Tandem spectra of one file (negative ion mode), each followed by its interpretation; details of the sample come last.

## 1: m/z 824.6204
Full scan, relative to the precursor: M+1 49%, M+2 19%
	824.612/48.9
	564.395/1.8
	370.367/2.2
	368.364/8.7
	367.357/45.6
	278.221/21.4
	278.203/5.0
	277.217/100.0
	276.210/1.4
Ion C47H87NO8P-, likely [M-H]- of C47H88NO8P; structure open. Likely class: Glycerophospholipids. Elutes at 347 s. CE 20.
Fragment ions: 824.612: C47H87NO8P- (precursor) | 367.357: C24H47O2- | 277.217: C18H29O2-

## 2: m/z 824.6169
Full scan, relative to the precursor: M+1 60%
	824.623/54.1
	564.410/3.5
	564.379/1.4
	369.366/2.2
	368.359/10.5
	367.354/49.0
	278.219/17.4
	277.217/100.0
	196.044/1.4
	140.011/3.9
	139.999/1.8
Fragments are those of a phosphatidylethanolamine. Mass fits PE 18:3_24:0, C47H88NO8P, as [M-H]-. Elutes at 347 s. CE 20.
Fragment ions: 824.623: C47H87NO8P- (precursor) | 367.354: C24H47O2- | 277.217: C18H29O2-

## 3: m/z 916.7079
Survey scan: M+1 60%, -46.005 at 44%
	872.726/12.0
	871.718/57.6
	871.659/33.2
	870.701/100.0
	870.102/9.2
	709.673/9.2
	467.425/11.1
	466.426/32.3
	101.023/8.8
Ion formula C51H98NO12-; adduct and structure open. Likely class: Sphingolipids. Elutes at 346 s. CE 20.
Fragment ions: 872.726: C50H98NO10- (loss of CO2) | 871.659: C49H91O12- (loss of C2H7N) | 870.701: C50H96NO10- (loss of CH2O2) | 709.673: C45H89O5- | 467.425: C33H55O- | 466.426: C29H56NO3-

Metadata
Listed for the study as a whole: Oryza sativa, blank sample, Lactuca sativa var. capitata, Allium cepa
Instrument: Waters Xevo G2 Q-Tof
This injection: growth med: soil (promix and vermiculite); cultivar: Kintaro; tissue: leaf, stem; organism: Cucumis melo var. makuwa
Project: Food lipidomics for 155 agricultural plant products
